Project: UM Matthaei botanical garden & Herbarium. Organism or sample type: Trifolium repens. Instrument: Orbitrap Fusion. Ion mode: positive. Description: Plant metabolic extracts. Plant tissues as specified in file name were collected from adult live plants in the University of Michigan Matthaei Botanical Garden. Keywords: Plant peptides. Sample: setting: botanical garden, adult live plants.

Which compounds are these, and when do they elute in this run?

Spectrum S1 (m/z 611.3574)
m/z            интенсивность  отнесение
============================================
435.325        999            C30H43O2+
189.164        490            C14H21+
259.169        469            C17H23O2+
95.086         395            C7H11+
611.360        372            C36H51O8+ precursor
135.117        367            C10H15+
109.102        291            C8H13+
107.086        274            C8H11+
173.133        269            C13H17+
161.133        255            C12H17+
Annotation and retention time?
Ion formula C36H51O8+; adduct and structure open. It comes off at 6.1 min.

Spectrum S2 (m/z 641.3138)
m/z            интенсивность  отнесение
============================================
641.313        999            C30H50NaO13+ precursor
461.251        683            C24H38NaO7+
479.262        435            C24H40NaO8+
267.333        38
471.055        34
Annotation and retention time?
Ion formula C30H50NaO13+; adduct and structure open. It comes off at 6.6 min.

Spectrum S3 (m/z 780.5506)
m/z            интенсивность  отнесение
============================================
146.982        999            C2H5NaO4P+
597.485        720
86.097         350            C5H12N+
721.478        309            C39H71NaO8P+ (C3H9N lost)
780.549        270            C42H80NNaO8P+ precursor
575.503        233
465.239        45             C23H39NaO6P+
95.086         41             C7H11+
Annotation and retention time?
C42H80NNaO8P+; most likely C42H80NO8P as [M+Na]+. No structure assigned. It comes off at 8.0 min.

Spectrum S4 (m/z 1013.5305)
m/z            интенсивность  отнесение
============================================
423.362        999            C30H47O+
85.029         261            C4H5O2+
405.351        236            C30H45+
141.018        232            C6H5O4+
203.179        193            C15H23+
217.195        171            C16H25+
493.368        168            C33H49O3+
129.055        141            C6H9O3+
189.163        118            C14H21+
581.384        117            C36H53O6+
Which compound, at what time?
Ion formula C51H81O20+; adduct and structure open. It comes off at 6.8 min.
Chance of each structure for C51H80O20 [M+H]+: CC1OC(OC2C(OC3C(OC4CCC5(C)C(CCC6(C)C5CC=C5C7CC(C)(C)CC(OC=CC(=O)O)C7(C)CCC56C)C4(C)CO)OC(C(=O)O)C(O)C3O)OC(CO)C(O)C2O)C(O)C(O)C1O (20%); none of these (80%)

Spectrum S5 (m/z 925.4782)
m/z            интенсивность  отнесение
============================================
423.325        999            C29H43O2+
441.336        238            C29H45O3+
405.315        164            C29H41O+
85.029         102            C4H5O2+
141.018        74             C6H5O4+
393.315        70             C28H41O+
129.055        62             C6H9O3+
581.345        61             C35H49O7+
215.143        56             C15H19O+
617.369        40             C35H53O9+
Annotation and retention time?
Ion formula C47H73O18+; adduct and structure open. It comes off at 6.4 min.

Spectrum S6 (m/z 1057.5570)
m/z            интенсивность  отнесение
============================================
423.362        999            C30H47O+
405.351        242            C30H45+
85.029         183            C4H5O2+
203.179        128            C15H23+
141.018        118            C6H5O4+
217.195        116            C16H25+
129.055        103            C6H9O3+
115.039        101            C5H7O3+
581.383        101
201.164        92             C15H21+
What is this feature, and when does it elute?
Ion formula C53H85O21+; adduct and structure open. It comes off at 6.6 min.

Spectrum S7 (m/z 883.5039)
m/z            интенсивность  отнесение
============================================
423.362        999            C30H47O+
405.352        234            C30H45+
141.018        185            C6H5O4+
85.029         154            C4H5O2+
111.044        140            C6H7O2+
203.179        107            C15H23+
83.050         101            C5H7O+
129.055        100            C6H9O3+
159.029        97             C6H7O5+
217.195        93             C16H25+
What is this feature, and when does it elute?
C46H75O16+; most likely C46H74O16 as [M+H]+. No structure assigned. Class: Prenol lipids. It comes off at 6.6 min.

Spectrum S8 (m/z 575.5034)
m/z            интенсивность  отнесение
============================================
575.503        999            C37H67O4+ precursor
95.086         459            C7H11+
81.070         354            C6H9+
109.101        337            C8H13+
67.055         275            C5H7+
71.086         241            C5H11+
57.071         226            C4H9+
481.086        189
123.117        179            C9H15+
83.086         151            C6H11+
What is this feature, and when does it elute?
Ion formula probably C37H67O4+. It comes off at 6.4 min.

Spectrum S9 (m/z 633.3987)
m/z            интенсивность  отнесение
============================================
439.357        999            C30H47O2+
421.346        977            C30H45O+
141.018        883            C6H5O4+
245.190        577            C17H25O+
219.174        372            C15H23O+
95.086         220            C7H11+
203.179        217            C15H23+
273.221        214            C19H29O+
109.101        206            C8H13+
201.163        204            C15H21+
Identity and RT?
Ion formula C36H57O9+; adduct and structure open. It comes off at 7.0 min.

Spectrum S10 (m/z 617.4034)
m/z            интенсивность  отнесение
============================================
423.361        999            C30H47O+
203.179        698            C15H23+
109.102        535            C8H13+
217.194        516            C16H25+
189.163        491            C14H21+
95.086         412            C7H11+
149.133        388            C11H17+
177.164        385            C13H21+
175.148        372            C13H19+
161.132        347            C12H17+
Identity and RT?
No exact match. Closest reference: a known compound, CC(=O)OCC1(C)C(OC(C)=O)CCC2(C)CC3CCC4=C(CC(=O)C5C4(C)CCC(OC(C)=O)C5(C)C)CC3(C)CC21 ([M+H]+ 599.3942), shifted by +18.0106 (+H2O). Ion formula C36H57O8+. Reads as water added: a hydrated form, or a less dehydrated ion of the same compound. The formula is firmer than the structure. It comes off at 6.7 min.

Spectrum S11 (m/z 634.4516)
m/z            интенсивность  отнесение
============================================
133.086        999            C6H13O3+ (piece *CCOCCOCCO)
89.060         964            C4H9O2+ (piece *CCOCCO)
291.231        513            C19H31O2+ (piece *CCOCCOc1ccc(CCCCCCCCC)cc1)
71.086         345            C5H11+ (piece *CCCCC)
177.112        340            C8H17O4+ (piece *CCOCCOCCOCCO)
247.205        296            C17H27O+ (piece *CCOc1ccc(CCCCCCCCC)cc1)
85.102         222            C6H13+ (piece *CCCCCC)
87.045         219            C4H7O2+
165.091        200            C10H13O2+
617.423        138            C33H61O10+ (NH3 lost)
Which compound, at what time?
Neutral formula C33H60O10 ([M+NH4]+); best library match Nonoxynol-9, SMILES C(CCCC)CCCCc1ccc(OCCOCCOCCOCCOCCOCCOCCOCCOCCO)cc1. It comes off at 8.5 min.

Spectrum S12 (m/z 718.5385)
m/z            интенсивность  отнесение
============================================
577.519        999            C37H69O4+
95.086         100            C7H11+
109.102        87             C8H13+
97.102         81             C7H13+
265.253        78             C18H33O+
81.070         75             C6H9+
239.238        65             C16H31O+
83.086         55             C6H11+
57.071         54             C4H9+
336.105        48
Identity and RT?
PE 34:1, C39H76NO8P, [M+H]+; phosphatidylethanolamine by its class-specific fragments. It comes off at 6.2 min.

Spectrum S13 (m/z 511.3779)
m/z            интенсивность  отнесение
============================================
339.289        999            C21H39O3+
511.378        978            C33H51O4+ precursor
423.361        729            C30H47O+ (C3H4O3 lost)
421.346        689            C30H45O+ (C3H6O3 lost)
499.740        513
201.164        340            C15H21+
203.179        299            C15H23+
493.368        281            C33H49O3+ (H2O lost)
490.731        275
189.163        262            C14H21+
Which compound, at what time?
Ion formula C33H51O4+; adduct and structure open. Class: Prenol lipids. It comes off at 6.6 min.

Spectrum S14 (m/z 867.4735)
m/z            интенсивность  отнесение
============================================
423.362        999            C30H47O+
85.029         256            C4H5O2+
141.018        252            C6H5O4+
111.044        188            C6H7O2+
405.352        171            C30H45+
129.055        171            C6H9O3+
203.180        132            C15H23+
83.050         114            C5H7O+
217.195        108            C16H25+
159.029        95             C6H7O5+
Identity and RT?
C45H71O16+; most likely C45H70O16 as [M+H]+. No structure assigned. It comes off at 6.4 min.

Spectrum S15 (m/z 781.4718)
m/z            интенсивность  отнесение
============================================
423.362        999            C30H47O+
441.373        778            C30H49O2+
141.018        524            C6H5O4+
85.029         514            C4H5O2+
111.044        391            C6H7O2+
129.055        296            C6H9O3+
203.179        286            C15H23+
83.050         246            C5H7O+
305.087        227            C12H17O9+
217.195        211            C16H25+
Which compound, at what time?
C42H69O13+; most likely C42H68O13 as [M+H]+. No structure assigned. It comes off at 6.7 min.

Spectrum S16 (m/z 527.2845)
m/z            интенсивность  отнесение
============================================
351.253        999            C21H35O4+
259.205        812            C18H27O+
241.195        266            C18H25+
147.117        187            C11H15+
141.018        178            C6H5O4+
135.117        170            C10H15+
161.132        158            C12H17+
133.101        130            C10H13+
121.101        124            C9H13+
149.133        104            C11H17+
Which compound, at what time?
Ion formula C27H43O10+; adduct and structure open. It comes off at 6.9 min.

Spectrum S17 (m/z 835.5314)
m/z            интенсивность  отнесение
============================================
575.503        999            C37H67O4+
95.086         122            C7H11+
81.070         119            C6H9+
109.101        89             C8H13+
67.055         73             C5H7+
123.117        68             C9H15+
71.086         64             C5H11+
263.237        61             C18H31O+
239.237        56             C16H31O+
313.273        55             C19H37O3+
Annotation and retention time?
C43H80O13P+; most likely C43H79O13P as [M+H]+. No structure assigned. It comes off at 7.4 min.

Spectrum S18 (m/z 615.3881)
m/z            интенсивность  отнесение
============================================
421.346        999            C30H45O+
245.190        555            C17H25O+
439.357        484            C30H47O2+
159.029        414            C6H7O5+
219.174        383            C15H23O+
95.086         350            C7H11+
109.101        318            C8H13+
149.132        315            C11H17+
189.164        299            C14H21+
203.179        290            C15H23+
Identity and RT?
Ion formula C36H55O8+; adduct and structure open. It comes off at 7.2 min.
